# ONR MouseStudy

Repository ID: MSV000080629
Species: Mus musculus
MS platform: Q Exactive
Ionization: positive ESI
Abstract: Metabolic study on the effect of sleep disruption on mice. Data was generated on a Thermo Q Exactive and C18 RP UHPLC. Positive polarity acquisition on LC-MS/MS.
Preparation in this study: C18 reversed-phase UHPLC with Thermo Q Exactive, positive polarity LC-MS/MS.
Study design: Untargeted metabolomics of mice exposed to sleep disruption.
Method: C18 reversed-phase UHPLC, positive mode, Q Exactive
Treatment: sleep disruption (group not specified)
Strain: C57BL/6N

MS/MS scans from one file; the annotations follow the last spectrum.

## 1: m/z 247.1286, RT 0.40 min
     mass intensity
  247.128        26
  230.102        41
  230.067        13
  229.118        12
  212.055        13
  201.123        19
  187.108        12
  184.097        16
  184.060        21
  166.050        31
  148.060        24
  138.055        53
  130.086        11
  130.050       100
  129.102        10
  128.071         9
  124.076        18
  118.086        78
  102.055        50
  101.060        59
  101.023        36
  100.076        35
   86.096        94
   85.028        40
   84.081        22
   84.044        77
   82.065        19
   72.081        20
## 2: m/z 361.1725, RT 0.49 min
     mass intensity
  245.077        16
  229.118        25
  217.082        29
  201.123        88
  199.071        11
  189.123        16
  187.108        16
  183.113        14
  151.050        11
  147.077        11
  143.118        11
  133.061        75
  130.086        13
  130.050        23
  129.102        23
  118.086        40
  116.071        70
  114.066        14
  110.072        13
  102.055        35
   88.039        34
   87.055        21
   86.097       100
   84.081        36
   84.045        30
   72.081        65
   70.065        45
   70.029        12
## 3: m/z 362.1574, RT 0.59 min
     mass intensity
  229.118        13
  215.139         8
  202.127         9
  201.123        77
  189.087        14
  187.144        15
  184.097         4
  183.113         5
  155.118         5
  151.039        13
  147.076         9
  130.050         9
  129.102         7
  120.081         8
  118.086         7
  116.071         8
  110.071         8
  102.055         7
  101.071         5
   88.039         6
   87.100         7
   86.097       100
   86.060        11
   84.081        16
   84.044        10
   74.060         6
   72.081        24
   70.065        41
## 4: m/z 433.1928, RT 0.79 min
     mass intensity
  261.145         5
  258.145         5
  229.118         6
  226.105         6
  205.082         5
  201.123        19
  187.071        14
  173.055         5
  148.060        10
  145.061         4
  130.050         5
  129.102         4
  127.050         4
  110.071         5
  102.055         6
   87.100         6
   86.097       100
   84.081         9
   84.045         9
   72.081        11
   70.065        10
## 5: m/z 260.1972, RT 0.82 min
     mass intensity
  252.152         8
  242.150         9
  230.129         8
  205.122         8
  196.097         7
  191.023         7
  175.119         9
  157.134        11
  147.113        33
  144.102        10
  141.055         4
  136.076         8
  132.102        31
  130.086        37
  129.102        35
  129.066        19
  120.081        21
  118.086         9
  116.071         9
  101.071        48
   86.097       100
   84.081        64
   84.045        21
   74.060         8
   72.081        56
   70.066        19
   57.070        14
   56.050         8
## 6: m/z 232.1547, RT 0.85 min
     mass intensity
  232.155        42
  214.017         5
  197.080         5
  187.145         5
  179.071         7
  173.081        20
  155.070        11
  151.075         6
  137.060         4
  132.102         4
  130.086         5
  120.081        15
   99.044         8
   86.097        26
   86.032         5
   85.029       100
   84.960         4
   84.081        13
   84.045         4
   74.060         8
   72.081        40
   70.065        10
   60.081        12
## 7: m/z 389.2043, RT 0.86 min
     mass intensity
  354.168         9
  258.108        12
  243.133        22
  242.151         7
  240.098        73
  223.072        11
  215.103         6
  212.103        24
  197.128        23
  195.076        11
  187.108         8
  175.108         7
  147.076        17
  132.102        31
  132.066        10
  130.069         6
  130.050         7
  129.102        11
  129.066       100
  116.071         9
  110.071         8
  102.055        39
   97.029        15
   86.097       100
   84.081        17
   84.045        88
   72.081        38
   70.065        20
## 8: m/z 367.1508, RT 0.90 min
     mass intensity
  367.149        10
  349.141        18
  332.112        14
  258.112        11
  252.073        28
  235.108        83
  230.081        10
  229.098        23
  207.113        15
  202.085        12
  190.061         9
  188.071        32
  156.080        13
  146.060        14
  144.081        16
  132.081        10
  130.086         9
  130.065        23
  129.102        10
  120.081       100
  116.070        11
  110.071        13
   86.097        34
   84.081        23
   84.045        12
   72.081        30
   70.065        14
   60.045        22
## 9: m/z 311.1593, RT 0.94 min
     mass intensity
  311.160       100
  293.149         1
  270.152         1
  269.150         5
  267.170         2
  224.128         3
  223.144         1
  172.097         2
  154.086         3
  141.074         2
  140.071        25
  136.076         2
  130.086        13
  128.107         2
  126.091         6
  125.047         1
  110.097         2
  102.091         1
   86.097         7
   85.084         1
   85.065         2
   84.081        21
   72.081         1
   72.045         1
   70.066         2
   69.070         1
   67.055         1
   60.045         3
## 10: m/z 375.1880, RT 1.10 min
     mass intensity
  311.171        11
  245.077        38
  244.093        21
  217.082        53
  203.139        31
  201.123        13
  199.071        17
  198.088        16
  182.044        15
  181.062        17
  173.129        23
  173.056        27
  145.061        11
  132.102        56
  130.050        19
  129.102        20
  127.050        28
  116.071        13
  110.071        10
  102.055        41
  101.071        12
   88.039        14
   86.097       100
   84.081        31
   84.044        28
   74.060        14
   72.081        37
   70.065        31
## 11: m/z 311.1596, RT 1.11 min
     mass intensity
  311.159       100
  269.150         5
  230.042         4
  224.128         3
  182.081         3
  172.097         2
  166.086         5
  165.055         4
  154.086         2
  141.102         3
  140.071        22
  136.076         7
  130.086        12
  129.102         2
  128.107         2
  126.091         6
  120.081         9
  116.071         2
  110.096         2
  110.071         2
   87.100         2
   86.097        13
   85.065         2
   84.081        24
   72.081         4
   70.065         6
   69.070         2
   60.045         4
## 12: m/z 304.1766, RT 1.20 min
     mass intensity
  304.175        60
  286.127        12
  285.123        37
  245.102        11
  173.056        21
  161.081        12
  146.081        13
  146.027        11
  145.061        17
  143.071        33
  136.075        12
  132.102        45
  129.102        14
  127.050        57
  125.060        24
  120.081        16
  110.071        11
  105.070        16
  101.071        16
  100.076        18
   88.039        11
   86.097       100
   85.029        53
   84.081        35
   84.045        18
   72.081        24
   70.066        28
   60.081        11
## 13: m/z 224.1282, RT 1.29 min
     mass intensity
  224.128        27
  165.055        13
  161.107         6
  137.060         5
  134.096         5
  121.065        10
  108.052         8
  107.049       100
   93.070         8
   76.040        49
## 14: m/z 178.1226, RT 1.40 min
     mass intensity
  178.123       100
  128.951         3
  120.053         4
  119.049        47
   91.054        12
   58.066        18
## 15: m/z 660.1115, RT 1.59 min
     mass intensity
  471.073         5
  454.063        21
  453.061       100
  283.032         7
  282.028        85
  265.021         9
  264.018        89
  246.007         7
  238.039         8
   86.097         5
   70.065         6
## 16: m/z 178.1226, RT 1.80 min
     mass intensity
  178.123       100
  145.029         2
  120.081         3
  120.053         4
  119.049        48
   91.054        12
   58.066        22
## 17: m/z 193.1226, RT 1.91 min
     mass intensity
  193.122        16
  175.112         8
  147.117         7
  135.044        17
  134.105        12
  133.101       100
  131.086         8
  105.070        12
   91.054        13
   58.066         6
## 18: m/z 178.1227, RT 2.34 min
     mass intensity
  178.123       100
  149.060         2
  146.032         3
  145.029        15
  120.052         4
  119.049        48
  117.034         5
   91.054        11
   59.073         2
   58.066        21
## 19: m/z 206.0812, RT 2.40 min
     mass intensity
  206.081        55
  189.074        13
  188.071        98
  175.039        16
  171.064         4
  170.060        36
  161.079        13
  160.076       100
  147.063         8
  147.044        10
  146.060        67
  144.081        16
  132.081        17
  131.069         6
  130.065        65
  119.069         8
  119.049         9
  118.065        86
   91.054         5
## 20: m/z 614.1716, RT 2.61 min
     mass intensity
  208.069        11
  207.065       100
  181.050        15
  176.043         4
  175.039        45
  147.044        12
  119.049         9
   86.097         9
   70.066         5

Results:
1 (247.1286): C10H19N2O5+; most likely C10H18N2O5 as [M+H]+. No structure assigned. (p = 0.95).
Possible structures for C10H18N2O5 [M+H]+ (probability): 2-(5-aminopentanoylamino)pentanedioic acid, NCCCCC(=O)NC(CCC(=O)O)C(=O)O: 0.16; gamma-glutamylvaline, CC(C)C(NC(=O)CCC(N)C(=O)O)C(=O)O: 0.08; none of these: 0.76
Peak assignments: 247.128 C10H19N2O5+ (precursor); 230.102 C10H16NO5+ (loss of NH3); 229.118 C10H17N2O4+ (loss of H2O); 201.123 C9H17N2O3+ (loss of CH2O2); 187.108 C8H15N2O3+ (loss of C2H4O2); 184.097 C9H14NO3+ (loss of CH5NO2); 184.060 C8H10NO4+ (loss of C2H9NO); 166.050 C8H8NO3+ (loss of C2H11NO2); 148.060 C5H10NO4+ (loss of C5H9NO); 138.055 C7H8NO2+ (loss of C3H11NO3); 130.086 C6H12NO2+ (loss of C4H7NO3); 130.050 C5H8NO3+ (loss of C5H11NO2); 129.102 C6H13N2O+ (loss of C4H6O4); 128.071 C6H10NO2+ (loss of C4H9NO3); 124.076 C7H10NO+ (loss of C3H9NO4); 118.086 C5H12NO2+ (loss of C5H7NO3); 102.055 C4H8NO2+ (loss of C6H11NO3); 101.060 C5H9O2+ (loss of C5H10N2O3); 101.023 C4H5O3+ (loss of C6H14N2O2); 100.076 C5H10NO+ (loss of C5H9NO4); 86.096 C5H12N+ (loss of C5H7NO5); 85.028 C4H5O2+ (loss of C6H14N2O3); 84.081 C5H10N+ (loss of C5H9NO5); 84.044 C4H6NO+ (loss of C6H13NO4); 82.065 C5H8N+ (loss of C5H11NO5); 72.081 C4H10N+ (loss of C6H9NO5)
2 (361.1725): C14H25N4O7+; most likely C14H24N4O7 as [M+H]+. No structure assigned. (p = 0.90).
Peak assignments: 245.077 C9H13N2O6+ (loss of C5H12N2O); 229.118 C10H17N2O4+ (loss of C4H8N2O3); 217.082 C8H13N2O5+ (loss of C6H12N2O2); 201.123 C9H17N2O3+ (loss of C5H8N2O4); 199.071 C8H11N2O4+ (loss of C6H14N2O3); 189.123 C8H17N2O3+ (loss of C6H8N2O4); 187.108 C8H15N2O3+ (loss of C6H10N2O4); 183.113 C9H15N2O2+ (loss of C5H10N2O5); 151.050 C7H7N2O2+; 147.077 C5H11N2O3+; 143.118 C7H15N2O+; 133.061 C4H9N2O3+; 130.086 C6H12NO2+; 130.050 C5H8NO3+; 129.102 C6H13N2O+; 118.086 C5H12NO2+; 116.071 C5H10NO2+; 114.066 C4H8N3O+; 110.072 C5H8N3+; 102.055 C4H8NO2+; 88.039 C3H6NO2+; 87.055 C3H7N2O+; 86.097 C5H12N+; 84.081 C5H10N+; 84.045 C4H6NO+; 72.081 C4H10N+; 70.065 C4H8N+; 70.029 C3H4NO+
3 (362.1574): C14H24N3O8+; most likely C14H23N3O8 as [M+H]+. No structure assigned. (p = 0.94).
Peak assignments: 229.118 C10H17N2O4+ (loss of C4H7NO4); 215.139 C10H19N2O3+ (loss of C4H5NO5); 201.123 C9H17N2O3+ (loss of C5H7NO5); 189.087 C7H13N2O4+ (loss of C7H11NO4); 187.144 C9H19N2O2+ (loss of C5H5NO6); 184.097 C9H14NO3+ (loss of C5H10N2O5); 183.113 C9H15N2O2+ (loss of C5H9NO6); 155.118 C8H15N2O+; 151.039 C8H7O3+; 147.076 C5H11N2O3+; 130.050 C5H8NO3+; 129.102 C6H13N2O+; 120.081 C8H10N+; 118.086 C5H12NO2+; 116.071 C5H10NO2+; 110.071 C5H8N3+; 102.055 C4H8NO2+; 101.071 C4H9N2O+; 88.039 C3H6NO2+; 86.097 C5H12N+; 86.060 C4H8NO+; 84.081 C5H10N+; 84.044 C4H6NO+; 74.060 C3H8NO+; 72.081 C4H10N+; 70.065 C4H8N+
4 (433.1928): C17H29N4O9+; most likely C17H28N4O9 as [M+H]+. No structure assigned. Class: Polypeptides. (p = 0.95).
Peak assignments: 261.145 C11H21N2O5+ (loss of C6H8N2O4); 258.145 C11H20N3O4+ (loss of C6H9NO5); 229.118 C10H17N2O4+; 205.082 C7H13N2O5+; 201.123 C9H17N2O3+; 187.071 C7H11N2O4+; 173.055 C6H9N2O4+; 148.060 C5H10NO4+; 145.061 C5H9N2O3+; 130.050 C5H8NO3+; 129.102 C6H13N2O+; 127.050 C5H7N2O2+; 110.071 C5H8N3+; 102.055 C4H8NO2+; 86.097 C5H12N+; 84.081 C5H10N+; 84.045 C4H6NO+; 72.081 C4H10N+; 70.065 C4H8N+
5 (260.1972): C12H26N3O3+; most likely C12H25N3O3 as [M+H]+. No structure assigned. Class: Carboxylic acids and derivatives.
Possible structures for C12H25N3O3 [M+H]+ (probability): isoleucyl-lysine, CCC(C)C(N)C(=O)NC(CCCCN)C(=O)O: 0.07; leucyllysine, CC(C)CC(N)C(=O)NC(CCCCN)C(=O)O: 0.04; none of these: 0.89
Peak assignments: 157.134 C8H17N2O+ (loss of C4H9NO2); 147.113 C6H15N2O2+ (loss of C6H11NO); 144.102 C7H14NO2+ (loss of C5H12N2O); 141.055 C7H9O3+ (loss of C5H17N3); 136.076 C8H10NO+ (loss of C4H16N2O2); 132.102 C6H14NO2+ (loss of C6H12N2O); 130.086 C6H12NO2+ (loss of C6H14N2O); 129.102 C6H13N2O+ (loss of C6H13NO2); 129.066 C5H9N2O2+ (loss of C7H17NO); 120.081 C8H10N+ (loss of C4H16N2O3); 118.086 C5H12NO2+ (loss of C7H14N2O); 116.071 C5H10NO2+ (loss of C7H16N2O); 101.071 C4H9N2O+ (loss of C8H17NO2); 86.097 C5H12N+ (loss of C7H14N2O3); 84.081 C5H10N+ (loss of C7H16N2O3); 84.045 C4H6NO+ (loss of C8H20N2O2); 74.060 C3H8NO+ (loss of C9H18N2O2); 72.081 C4H10N+ (loss of C8H16N2O3); 70.066 C4H8N+ (loss of C8H18N2O3); 57.070 C4H9+; 56.050 C3H6N+
6 (232.1547): Level 3: CAR 4:0 | C11H21NO4 | [M+H]+. The spectrum gives chain length, not branching or attachment site.
Peak assignments: 232.155 C11H22NO4+ (precursor); 173.081 C8H13O4+ (loss of C3H9N); 155.070 C8H11O3+ (loss of C3H11NO); 151.075 C9H11O2+ (loss of C2H11NO2); 137.060 C8H9O2+ (loss of C3H13NO2); 132.102 C6H14NO2+ (loss of C5H8O2); 130.086 C6H12NO2+ (loss of C5H10O2); 120.081 C8H10N+ (loss of C3H12O4); 99.044 C5H7O2+ (loss of C6H15NO2); 86.097 C5H12N+ (loss of C6H10O4); 85.029 C4H5O2+ (loss of C7H17NO2); 84.081 C5H10N+ (loss of C6H12O4); 84.045 C4H6NO+ (loss of C7H16O3); 74.060 C3H8NO+ (loss of C8H14O3); 72.081 C4H10N+ (loss of C7H12O4); 70.065 C4H8N+ (loss of C7H14O4); 60.081 C3H10N+ (loss of C8H12O4)
7 (389.2043): C16H29N4O7+; most likely C16H28N4O7 as [M+H]+. No structure assigned. (p = 0.95).
Possible structures for C16H28N4O7 [M+H]+ (probability): Gln-Glu-Ile, CCC(C)C(NC(=O)C(CCC(=O)O)NC(=O)C(N)CCC(N)=O)C(=O)O: 0.06; Glu-Gln-Ile, CCC(C)C(NC(=O)C(CCC(N)=O)NC(=O)C(N)CCC(=O)O)C(=O)O: 0.04; none of these: 0.90
Peak assignments: 354.168 C16H24N3O6+ (loss of H2O + NH3); 258.108 C10H16N3O5+ (loss of C6H13NO2); 243.133 C11H19N2O4+ (loss of C5H10N2O3); 242.151 C11H20N3O3+ (loss of C5H9NO4); 240.098 C10H14N3O4+ (loss of C6H15NO3); 215.103 C9H15N2O4+ (loss of C7H14N2O3); 212.103 C9H14N3O3+ (loss of C7H15NO4); 197.128 C10H17N2O2+ (loss of C6H12N2O5); 195.076 C9H11N2O3+ (loss of C7H18N2O4); 187.108 C8H15N2O3+; 175.108 C7H15N2O3+; 147.076 C5H11N2O3+; 132.102 C6H14NO2+; 132.066 C5H10NO3+; 130.050 C5H8NO3+; 129.102 C6H13N2O+; 129.066 C5H9N2O2+; 116.071 C5H10NO2+; 110.071 C5H8N3+; 102.055 C4H8NO2+; 97.029 C5H5O2+; 86.097 C5H12N+; 84.081 C5H10N+; 84.045 C4H6NO+; 72.081 C4H10N+; 70.065 C4H8N+
8 (367.1508): C17H23N2O7+; most likely C17H22N2O7 as [M+H]+. No structure assigned. (p = 0.94).
Peak assignments: 367.149 C17H23N2O7+ (precursor); 349.141 C17H21N2O6+ (loss of H2O); 332.112 C17H18NO6+ (loss of H2O + NH3); 258.112 C15H16NO3+ (loss of C2H7NO4); 252.073 C11H12N2O5+•; 235.108 C12H15N2O3+ (loss of C5H8O4); 230.081 C13H12NO3+ (loss of C4H11NO4); 229.098 C13H13N2O2+ (loss of C4H10O5); 207.113 C11H15N2O2+ (loss of C6H8O5); 188.071 C11H10NO2+ (loss of C6H13NO5); 156.080 C11H10N+; 146.060 C9H8NO+; 144.081 C10H10N+; 132.081 C9H10N+; 130.086 C6H12NO2+; 130.065 C9H8N+; 129.102 C6H13N2O+; 120.081 C8H10N+; 116.070 C5H10NO2+; 86.097 C5H12N+; 84.081 C5H10N+; 84.045 C4H6NO+; 72.081 C4H10N+; 70.065 C4H8N+; 60.045 C2H6NO+
9 (311.1593): C15H23N2O5+; most likely C15H22N2O5 as [M+H]+. No structure assigned. Class: Carboxylic acids and derivatives.
Possible structures for C15H22N2O5 [M+H]+ (probability): COc1cn(CCCCC(NC(C)=O)C(=O)O)c(C)cc1=O (in silico): 0.07; CCc1c(O)c(=O)ccn1CCCCC(NC(C)=O)C(=O)O (in silico): 0.03; none of these: 0.90
Peak assignments: 311.160 C15H23N2O5+ (precursor); 293.149 C15H21N2O4+ (loss of H2O); 269.150 C13H21N2O4+ (loss of C2H2O); 267.170 C14H23N2O3+ (loss of CO2); 224.128 C12H18NO3+ (loss of C3H5NO2); 223.144 C12H19N2O2+ (loss of C3H4O3); 172.097 C8H14NO3+ (loss of C7H9NO2); 154.086 C8H12NO2+ (loss of C7H11NO3); 140.071 C7H10NO2+ (loss of C8H13NO3); 136.076 C8H10NO+ (loss of C7H13NO4); 130.086 C6H12NO2+ (loss of C9H11NO3); 128.107 C7H14NO+ (loss of C8H9NO4); 126.091 C7H12NO+ (loss of C8H11NO4); 110.097 C7H12N+; 102.091 C5H12NO+; 86.097 C5H12N+; 85.065 C5H9O+; 84.081 C5H10N+; 72.081 C4H10N+; 72.045 C3H6NO+; 70.066 C4H8N+; 69.070 C5H9+; 67.055 C5H7+; 60.045 C2H6NO+
10 (375.1880): C15H27N4O7+; most likely C15H26N4O7 as [M+H]+. No structure assigned.
Peak assignments: 311.171 C14H23N4O4+ (loss of CH2O2 + H2O); 245.077 C9H13N2O6+ (loss of C6H14N2O); 244.093 C9H14N3O5+ (loss of C6H13NO2); 217.082 C8H13N2O5+ (loss of C7H14N2O2); 203.139 C9H19N2O3+ (loss of C6H8N2O4); 201.123 C9H17N2O3+ (loss of C6H10N2O4); 199.071 C8H11N2O4+ (loss of C7H16N2O3); 198.088 C8H12N3O3+ (loss of C7H15NO4); 182.044 C8H8NO4+ (loss of C7H19N3O3); 173.129 C8H17N2O2+; 173.056 C6H9N2O4+; 145.061 C5H9N2O3+; 132.102 C6H14NO2+; 130.050 C5H8NO3+; 129.102 C6H13N2O+; 127.050 C5H7N2O2+; 116.071 C5H10NO2+; 110.071 C5H8N3+; 102.055 C4H8NO2+; 101.071 C4H9N2O+; 88.039 C3H6NO2+; 86.097 C5H12N+; 84.081 C5H10N+; 84.044 C4H6NO+; 74.060 C3H8NO+; 72.081 C4H10N+; 70.065 C4H8N+
11 (311.1596): C15H23N2O5+; most likely C15H22N2O5 as [M+H]+. No structure assigned. Class: Carboxylic acids and derivatives.
Possible structures for C15H22N2O5 [M+H]+ (probability): COc1cn(CCCCC(NC(C)=O)C(=O)O)c(C)cc1=O (in silico): 0.07; CCc1c(O)c(=O)ccn1CCCCC(NC(C)=O)C(=O)O (in silico): 0.03; none of these: 0.90
Peak assignments: 311.159 C15H23N2O5+ (precursor); 269.150 C13H21N2O4+ (loss of C2H2O); 224.128 C12H18NO3+ (loss of C3H5NO2); 182.081 C9H12NO3+ (loss of C6H11NO2); 172.097 C8H14NO3+ (loss of C7H9NO2); 166.086 C9H12NO2+ (loss of C6H11NO3); 165.055 C9H9O3+ (loss of C6H14N2O2); 154.086 C8H12NO2+ (loss of C7H11NO3); 141.102 C7H13N2O+ (loss of C8H10O4); 140.071 C7H10NO2+ (loss of C8H13NO3); 136.076 C8H10NO+ (loss of C7H13NO4); 130.086 C6H12NO2+ (loss of C9H11NO3); 129.102 C6H13N2O+ (loss of C9H10O4); 128.107 C7H14NO+ (loss of C8H9NO4); 126.091 C7H12NO+ (loss of C8H11NO4); 120.081 C8H10N+ (loss of C7H13NO5); 116.071 C5H10NO2+ (loss of C10H13NO3); 110.096 C7H12N+; 86.097 C5H12N+; 85.065 C5H9O+; 84.081 C5H10N+; 72.081 C4H10N+; 70.065 C4H8N+; 69.070 C5H9+; 60.045 C2H6NO+
12 (304.1766): Lipid: CAR 7:1;O2 (C14H25NO6, [M+H]+). Only the carbons, unsaturation and extra oxygens of the chain are known.
Peak assignments: 304.175 C14H26NO6+ (precursor); 245.102 C11H17O6+ (loss of C3H9N); 161.081 C7H13O4+ (loss of C7H13NO2); 146.081 C6H12NO3+ (loss of C8H14O3); 143.071 C7H11O3+ (loss of C7H15NO3); 136.075 C8H10NO+ (loss of C6H16O5); 132.102 C6H14NO2+ (loss of C8H12O4); 125.060 C7H9O2+ (loss of C7H17NO4); 120.081 C8H10N+ (loss of C6H16O6); 105.070 C8H9+ (loss of C6H17NO6); 100.076 C5H10NO+; 88.039 C3H6NO2+; 86.097 C5H12N+; 85.029 C4H5O2+; 84.081 C5H10N+; 84.045 C4H6NO+; 72.081 C4H10N+; 70.066 C4H8N+; 60.081 C3H10N+
13 (224.1282): The ion is C12H18NO3+. (p = 0.91).
Peak assignments: 224.128 C12H18NO3+ (precursor); 165.055 C9H9O3+ (loss of C3H9N); 137.060 C8H9O2+ (loss of C4H9NO); 134.096 C9H12N+ (loss of C3H6O3); 121.065 C8H9O+ (loss of C4H9NO2); 107.049 C7H7O+ (loss of C5H11NO2); 93.070 C7H9+ (loss of C5H9NO3); 76.040 C2H6NO2+ (loss of C10H12O)
14 (178.1226): The ion is C11H16NO+. Class: Benzene and substituted derivatives. (p = 1.00).
Possible structures for C11H16NO [M]+ (probability): (3-formylphenyl)methyl-trimethylazanium, C[N+](C)(C)Cc1cccc(C=O)c1: 0.34; (2-formylphenyl)methyl-trimethylazanium, C[N+](C)(C)Cc1ccccc1C=O: 0.27; trimethyl(phenacyl)azanium, C[N+](C)(C)CC(=O)c1ccccc1: 0.16; (4-formylphenyl)methyl-trimethylazanium, C[N+](C)(C)Cc1ccc(C=O)cc1: 0.04; none of these: 0.19
Peak assignments: 178.123 C11H16NO+ (precursor); 119.049 C8H7O+ (loss of C3H9N); 91.054 C7H7+ (loss of C4H9NO); 58.066 C3H8N+ (loss of C8H8O)
15 (660.1115): No annotation.
16 (178.1226): The ion is C11H16NO+. Class: Benzene and substituted derivatives. (p = 1.00).
Possible structures for C11H16NO [M]+ (probability): (3-formylphenyl)methyl-trimethylazanium, C[N+](C)(C)Cc1cccc(C=O)c1: 0.34; (2-formylphenyl)methyl-trimethylazanium, C[N+](C)(C)Cc1ccccc1C=O: 0.27; trimethyl(phenacyl)azanium, C[N+](C)(C)CC(=O)c1ccccc1: 0.16; (4-formylphenyl)methyl-trimethylazanium, C[N+](C)(C)Cc1ccc(C=O)cc1: 0.04; none of these: 0.19
Peak assignments: 178.123 C11H16NO+ (precursor); 120.081 C8H10N+ (loss of C3H6O); 119.049 C8H7O+ (loss of C3H9N); 91.054 C7H7+ (loss of C4H9NO); 58.066 C3H8N+ (loss of C8H8O)
17 (193.1226): The ion is C12H17O2+.
Peak assignments: 193.122 C12H17O2+ (precursor); 175.112 C12H15O+ (loss of H2O); 147.117 C11H15+ (loss of CH2O2); 135.044 C8H7O2+ (loss of C4H10); 133.101 C10H13+ (loss of C2H4O2); 131.086 C10H11+ (loss of C2H6O2); 105.070 C8H9+ (loss of C4H8O2); 91.054 C7H7+ (loss of C5H10O2)
18 (178.1227): The ion is C11H16NO+. (p = 1.00).
Possible structures for C11H16NO [M]+ (probability): (2-formylphenyl)methyl-trimethylazanium, C[N+](C)(C)Cc1ccccc1C=O: 0.16; trimethyl(phenacyl)azanium, C[N+](C)(C)CC(=O)c1ccccc1: 0.09; (3-formylphenyl)methyl-trimethylazanium, C[N+](C)(C)Cc1cccc(C=O)c1: 0.06; none of these: 0.69
Peak assignments: 178.123 C11H16NO+ (precursor); 119.049 C8H7O+ (loss of C3H9N); 91.054 C7H7+ (loss of C4H9NO); 58.066 C3H8N+ (loss of C8H8O)
19 (206.0812): C11H11NO3, seen as [M+H]+. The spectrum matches Indolelactic acid, O=C(O)C(O)Cc1c[nH]c2ccccc12 (MSI level 2).
Peak assignments: 206.081 C11H12NO3+ (precursor); 188.071 C11H10NO2+ (loss of H2O); 170.060 C11H8NO+ (loss of 2 H2O); 160.076 C10H10NO+ (loss of CH2O2); 146.060 C9H8NO+ (loss of C2H4O2); 144.081 C10H10N+ (loss of CH2O3); 132.081 C9H10N+ from *Cc1c[nH]c2ccccc12; 130.065 C9H8N+ indolylmethyl (quinolinium); 118.065 C8H8N+ from *c1c[nH]c2ccccc12
20 (614.1716): The ion is C26H32NO16+. (p = 0.94).
Peak assignments: 207.065 C11H11O4+; 181.050 C9H9O4+; 175.039 C10H7O3+; 147.044 C9H7O2+; 119.049 C8H7O+
